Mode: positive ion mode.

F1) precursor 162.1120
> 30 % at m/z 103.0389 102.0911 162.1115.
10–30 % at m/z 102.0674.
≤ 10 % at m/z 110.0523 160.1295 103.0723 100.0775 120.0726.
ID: The ion is C7H16NO3+. Estimated probability 1.00. tR 16 s.
Peak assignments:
162.1115: precursor
103.0389: C4H7O3+ loss of C3H9N
102.0911: C5H12NO+ loss of C2H4O2

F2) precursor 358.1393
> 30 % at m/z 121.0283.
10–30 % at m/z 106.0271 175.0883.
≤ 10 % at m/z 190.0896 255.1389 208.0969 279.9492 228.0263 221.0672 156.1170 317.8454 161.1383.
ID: C18H20N3O5+; most likely C18H19N3O5 as [M+H]+. No structure assigned. Estimated probability 0.95. tR 152 s.
Peak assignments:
208.0969: C11H14NO3+ loss of C7H6N2O2
121.0283: C7H5O2+
106.0271: C6H4NO+

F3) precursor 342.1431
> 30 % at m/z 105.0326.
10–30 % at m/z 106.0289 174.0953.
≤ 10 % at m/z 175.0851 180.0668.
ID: C18H20N3O4+; most likely C18H19N3O4 as [M+H]+. No structure assigned. Likely class: Carboxylic acids and derivatives. Estimated probability 0.97. tR 174 s.
Peak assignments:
175.0851: C10H11N2O+ loss of C8H9NO3
106.0289: C6H4NO+
105.0326: C7H5O+
Candidates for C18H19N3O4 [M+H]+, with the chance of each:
O=C(NCCCC(NC(=O)c1cccnc1)C(=O)O)c1ccccc1 (in silico): 0.14
O=C(NCCCC(NC(=O)c1ccccc1)C(=O)O)c1cccnc1 (in silico): 0.11
none of these: 0.75

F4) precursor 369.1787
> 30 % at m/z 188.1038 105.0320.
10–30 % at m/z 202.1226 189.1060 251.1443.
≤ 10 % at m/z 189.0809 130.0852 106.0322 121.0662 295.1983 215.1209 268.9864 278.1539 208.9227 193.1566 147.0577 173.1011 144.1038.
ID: C21H25N2O4+; most likely C21H24N2O4 as [M+H]+. No structure assigned. Estimated probability 0.94. tR 246 s.
Peak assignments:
278.1539: C19H20NO+ loss of C2H5NO3
202.1226: C13H16NO+ loss of C8H9NO3
193.1566: C13H21O+ loss of C8H4N2O3
130.0852: C6H12NO2+
105.0320: C7H5O+

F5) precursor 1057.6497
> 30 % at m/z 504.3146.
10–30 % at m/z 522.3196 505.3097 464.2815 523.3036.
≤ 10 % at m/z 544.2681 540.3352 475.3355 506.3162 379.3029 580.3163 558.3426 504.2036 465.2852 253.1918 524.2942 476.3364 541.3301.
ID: Not annotated. tR 293 s.

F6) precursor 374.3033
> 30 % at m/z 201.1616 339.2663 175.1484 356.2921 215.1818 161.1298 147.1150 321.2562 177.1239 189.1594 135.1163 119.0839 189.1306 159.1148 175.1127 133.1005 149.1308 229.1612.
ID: Ion formula probably C24H40NO2+. Estimated probability 0.70. tR 307 s.
Peak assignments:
356.2921: C24H38NO+ loss of H2O
339.2663: C24H35O+ loss of H2O + NH3
321.2562: C24H33+ loss of 2 H2O + NH3
201.1616: C15H21+ loss of C9H19NO2
175.1484: C13H19+ loss of C11H21NO2
159.1148: C12H15+
149.1308: C11H17+
147.1150: C11H15+
135.1163: C10H15+
133.1005: C10H13+
119.0839: C9H11+

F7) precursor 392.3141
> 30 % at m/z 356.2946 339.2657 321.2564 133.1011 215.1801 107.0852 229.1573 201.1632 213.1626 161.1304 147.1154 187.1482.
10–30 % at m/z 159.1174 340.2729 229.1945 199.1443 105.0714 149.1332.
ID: The ion is C24H42NO3+. Likely class: Steroids and steroid derivatives. Estimated probability 0.93. tR 310 s.
Peak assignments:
356.2946: C24H38NO+ loss of 2 H2O
339.2657: C24H35O+ loss of 2 H2O + NH3
321.2564: C24H33+ loss of H9NO3
229.1945: C17H25+ loss of C7H17NO3
213.1626: C16H21+ loss of C8H21NO3
201.1632: C15H21+ loss of C9H21NO3
187.1482: C14H19+
161.1304: C12H17+
147.1154: C11H15+
133.1011: C10H13+
107.0852: C8H11+

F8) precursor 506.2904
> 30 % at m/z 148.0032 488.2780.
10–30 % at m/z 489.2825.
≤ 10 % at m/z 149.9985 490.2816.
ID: The ion is C26H45NNaO5S+. Likely class: Steroids and steroid derivatives. Estimated probability 1.00. tR 315 s.
Peak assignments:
488.2780: C26H43NNaO4S+ loss of H2O
149.9985: C5H5NNaOS+

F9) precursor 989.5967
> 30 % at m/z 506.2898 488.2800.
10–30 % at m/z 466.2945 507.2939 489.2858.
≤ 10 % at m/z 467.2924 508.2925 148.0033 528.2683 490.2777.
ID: The ion is C52H90N2NaO10S2+. Estimated probability 1.00. tR 317 s.

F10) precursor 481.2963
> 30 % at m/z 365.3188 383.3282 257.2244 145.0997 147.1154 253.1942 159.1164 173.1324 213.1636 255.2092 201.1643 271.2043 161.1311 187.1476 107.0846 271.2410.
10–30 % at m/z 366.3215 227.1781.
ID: The ion is C27H45O5S+. Likely class: Steroids and steroid derivatives. Estimated probability 0.91. tR 328 s.
Peak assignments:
383.3282: C27H43O+ loss of H2O4S
365.3188: C24H45S+ loss of C3O5
271.2410: C20H31+
271.2043: C19H27O+
257.2244: C19H29+
255.2092: C19H27+
253.1942: C19H25+
227.1781: C17H23+
213.1636: C16H21+
201.1643: C15H21+
187.1476: C14H19+
173.1324: C13H17+
161.1311: C12H17+
159.1164: C12H15+
147.1154: C11H15+
145.0997: C11H13+
107.0846: C8H11+

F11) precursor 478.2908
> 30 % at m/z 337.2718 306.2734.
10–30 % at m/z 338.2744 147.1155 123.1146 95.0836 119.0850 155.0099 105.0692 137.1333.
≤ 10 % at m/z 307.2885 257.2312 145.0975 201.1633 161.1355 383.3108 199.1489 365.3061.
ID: [M+H]+ of LPE 18:2, C23H44NO7P (rule-based lipid annotation). tR 344 s.
Peak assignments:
383.3108: C23H43O4+ loss of H2NO3P
337.2718: C21H37O3+ loss of C2H8NO4P
201.1633: C15H21+
155.0099: C3H8O5P+
147.1155: C11H15+
119.0850: C9H11+
105.0692: C8H9+

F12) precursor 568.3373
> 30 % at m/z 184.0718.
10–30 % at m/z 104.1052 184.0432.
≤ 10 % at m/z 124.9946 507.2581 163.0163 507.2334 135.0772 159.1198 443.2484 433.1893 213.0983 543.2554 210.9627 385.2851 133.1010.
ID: Fragments are those of a lysophosphatidylcholine. Mass fits LPC 22:6, C30H50NO7P, as [M+H]+. The chain is known only by its carbons and double bonds. tR 350 s.
Peak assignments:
184.0718: C5H15NO4P+
133.1010: C10H13+
104.1052: C5H14NO+

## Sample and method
Source given for the study: animalia
MS platform: maXis
Preparation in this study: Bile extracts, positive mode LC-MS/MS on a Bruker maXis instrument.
Material: bile
Method: positive mode LC-MS/MS, maXis
Project: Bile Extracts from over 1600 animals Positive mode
Keywords: Bile Acids, Animals, Bile Salts
